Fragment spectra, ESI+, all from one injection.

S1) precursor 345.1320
[51.956,3]
[75.027,3]
[95.110,3]
[98.985,6]
[104.970,4]
[130.843,3]
[137.059,17] "C8H9O2+"
[165.090,4]
[211.075,100] "C14H11O2+"
[212.078,7]
[225.090,36] "C15H13O2+"
[263.106,22] "C18H15O2+ (loss of CH6O4)"
[265.107,6] "C14H17O5+ (loss of C5H4O)"
[273.092,5] "C19H13O2+ (loss of H8O4)"
[291.101,5] "C19H15O3+ (loss of 3 H2O)"
[339.905,4]
Best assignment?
C19H21O6+; most likely C19H20O6 as [M+H]+. No structure assigned. Retention 7.9 min.
Candidates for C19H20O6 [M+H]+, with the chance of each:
  carpinontriol B, O=C1CCc2ccc(O)c(c2)-c2cc(ccc2O)CC(O)C(O)C1O: 0.10
  Carpinontriol A, O=C1CC(O)C(O)Cc2ccc(O)c(c2)-c2cc(ccc2O)CC1O: 0.08
  O=C1CC(O)Cc2ccc(O)c(c2)-c2cc(ccc2O)CC(O)C1O: 0.06
  other: 0.76

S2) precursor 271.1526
[63.976,7]
[67.055,7] "C5H7+"
[77.106,6]
[79.055,7] "C6H7+"
[79.916,7]
[81.070,7] "C6H9+"
[91.055,12] "C7H7+"
[93.070,8] "C7H9+"
[95.050,9] "C6H7O+"
[95.086,14] "C7H11+"
[105.070,9] "C8H9+"
[106.972,7]
[107.086,13] "C8H11+"
[109.101,14] "C8H13+"
[119.086,8] "C9H11+"
[123.117,9] "C9H15+"
[133.100,100] "C10H13+"
[137.096,11] "C9H13O+"
[151.112,30] "C10H15O+"
[161.096,45] "C11H13O+"
[179.107,31] "C11H15O2+ (loss of C3H8O3)"
[183.081,9] "C13H11O+ (loss of CH12O4)"
[192.139,9]
[206.941,8]
[211.075,37]
[219.103,8]
[225.091,10]
[240.233,16]
What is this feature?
Composition C14H23O5+; not identified further. Retention 8.1 min.

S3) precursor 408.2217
[125.060,17] "C7H9O2+"
[129.091,9] "C7H13O2+"
[143.069,23] "C7H11O3+"
[153.091,7] "C9H13O2+"
[157.085,17] "C8H13O3+"
[171.102,7] "C9H15O3+"
[175.096,11] "C8H15O4+"
[199.097,16] "C10H15O4+"
[213.111,100] "C11H17O4+"
[217.107,40] "C10H17O5+"
[227.128,37] "C12H19O4+"
[231.122,53] "C11H19O5+"
[245.138,13] "C12H21O5+"
[296.924,7]
[373.185,34] "C18H29O8+ (loss of H2O + NH3)"
[394.803,7]
Annotation?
C18H34NO9+; most likely C18H30O9 as [M+NH4]+. No structure assigned. Retention 8.2 min.

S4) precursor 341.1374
[93.070,3]
[109.065,3]
[114.091,3]
[133.063,2]
[137.059,100] "C8H9O2+"
[138.063,4]
[159.118,3]
[161.060,8] "C10H9O2+"
[175.075,16] "C11H11O2+"
[187.076,9] "C12H11O2+"
[189.091,9] "C12H13O2+"
[199.074,3]
[231.079,3]
[231.138,3]
[247.074,3]
[251.106,16] "C17H15O2+ (loss of C3H6O3)"
[259.074,4]
[263.107,14] "C18H15O2+ (loss of C2H6O3)"
[264.110,2]
[279.100,9] "C18H15O3+ (loss of C2H6O2)"
[287.166,3]
[291.101,33] "C19H15O3+ (loss of CH6O2)"
[291.319,2]
[292.106,8]
[301.141,9]
[309.110,4] "C19H17O4+ (loss of CH4O)"
[323.128,13] "C20H19O4+ (loss of H2O)"
[341.139,11] "C20H21O5+ precursor"
Best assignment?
Composition C20H21O5+; not identified further. Retention 8.1 min.

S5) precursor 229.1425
[57.034,4]
[67.055,47] "C5H7+"
[71.050,4]
[81.070,5] "C6H9+"
[83.086,6] "C6H11+"
[93.070,4]
[95.086,16] "C7H11+"
[101.060,4]
[107.086,31] "C8H11+"
[108.044,20]
[109.065,4] "C7H9O+"
[109.101,100] "C8H13+"
[110.104,5]
[111.080,6] "C7H11O+"
[119.085,7] "C9H11+"
[121.101,5] "C9H13+"
[123.080,5] "C8H11O+"
[131.086,4] "C10H11+ (loss of C2H10O4)"
[137.097,6] "C9H13O+ (loss of C3H8O3)"
[147.080,5] "C10H11O+ (loss of C2H10O3)"
[149.096,5] "C10H13O+ (loss of C2H8O3)"
[155.106,20] "C9H15O2+ (loss of C3H6O2)"
[163.939,4]
[167.106,73] "C10H15O2+ (loss of C2H6O2)"
[173.117,5] "C9H17O3+ (loss of C3H4O)"
[177.092,5] "C11H13O2+ (loss of CH8O2)"
[206.941,7]
[229.141,48] "C12H21O4+ precursor"
Best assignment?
C12H21O4+; most likely C12H20O4 as [M+H]+. No structure assigned. Retention 8.0 min.

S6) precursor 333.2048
[81.070,10] "C6H9+"
[93.070,11] "C7H9+"
[95.086,10] "C7H11+"
[107.049,11] "C7H7O+"
[109.101,10] "C8H13+"
[133.064,10] "C9H9O+"
[137.060,31] "C8H9O2+"
[147.080,11] "C10H11O+"
[147.117,10] "C11H15+"
[149.096,9] "C10H13O+"
[157.101,20] "C12H13+"
[167.070,28] "C9H11O3+"
[195.117,19]
[199.148,10] "C15H19+"
[209.132,11]
[211.148,12] "C16H19+"
[213.127,9] "C15H17O+"
[215.143,18] "C15H19O+"
[231.137,31] "C15H19O2+"
[251.180,31] "C19H23+ (loss of CH6O4)"
[269.153,9] "C18H21O2+ (loss of C2H8O2)"
[269.190,72] "C19H25O+ (loss of CH2O2 + H2O)"
[277.143,32] "C16H21O4+ (loss of C4H8)"
[287.166,18]
[287.200,70] "C19H27O2+ (loss of CH2O2)"
[297.185,21] "C20H25O2+ (loss of 2 H2O)"
[315.194,100] "C20H27O3+ (loss of H2O)"
[333.205,63] "C20H29O4+ precursor"
Which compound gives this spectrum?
Composition C20H29O4+; not identified further. Retention 8.2 min.

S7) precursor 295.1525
[59.050,2]
[72.081,4]
[95.086,3]
[101.060,2]
[105.018,4]
[115.039,18] "C5H7O3+"
[129.018,18] "C5H5O4+"
[133.050,8] "C5H9O4+"
[149.023,10] "C8H5O3+"
[157.049,100] "C7H9O4+"
[158.052,14]
[159.117,2]
[171.117,3]
[171.137,3]
[173.096,3]
[175.111,2]
[185.132,6] "C14H17+"
[195.118,3]
[203.143,9] "C14H19O+ (loss of C2H4O4)"
[213.127,10] "C15H17O+ (loss of CH6O4)"
[215.144,3]
[219.066,2]
[231.137,34] "C15H19O2+ (loss of CH2O2 + H2O)"
[249.148,7] "C15H21O3+ (loss of CH2O2)"
[259.131,3]
[259.155,2]
[277.144,3]
[295.152,10] "C16H23O5+ precursor"
Annotation?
C16H23O5+; most likely C16H22O5 as [M+H]+. No structure assigned. Retention 8.1 min.

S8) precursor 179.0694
[55.019,8] "C3H3O+"
[56.965,1]
[89.060,9]
[91.054,5] "C7H7+ benzyl/tropylium"
[95.049,3] "C6H7O+ (loss of C4H4O2)"
[105.033,3]
[105.070,10] "C8H9+ (loss of C2H2O3)"
[107.070,4]
[119.049,21] "C8H7O+ (loss of C2H4O2)"
[123.044,2] "C7H7O2+ (*c1ccc(O)c(OC)c1)"
[133.064,21] "C9H9O+ (loss of CH2O2)"
[134.067,1]
[137.059,1]
[146.036,2]
[147.043,100] "C9H7O2+ coumaroyl acylium"
[148.047,5]
[149.023,1]
[150.026,6]
[151.028,1]
[151.074,2] "C9H11O2+ (loss of CO)"
[161.059,65] "C10H9O2+ (loss of H2O)"
[162.063,4]
[163.132,3]
[164.046,1]
[179.070,71] "C10H11O3+ precursor"
What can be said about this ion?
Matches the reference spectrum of Coniferyl aldehyde. Formula C10H10O3, ion [M+H]+, structure COc1cc(C=CC=O)ccc1O. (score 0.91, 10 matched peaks). Retention 8.2 min.

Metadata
Listed for the study as a whole: Bacteria, Fungi
MS platform: Q Exactive Plus
Preparation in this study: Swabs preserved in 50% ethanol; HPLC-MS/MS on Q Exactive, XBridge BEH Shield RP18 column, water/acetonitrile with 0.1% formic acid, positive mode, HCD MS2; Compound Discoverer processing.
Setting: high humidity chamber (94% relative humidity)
Material: building material coupon swab
Title: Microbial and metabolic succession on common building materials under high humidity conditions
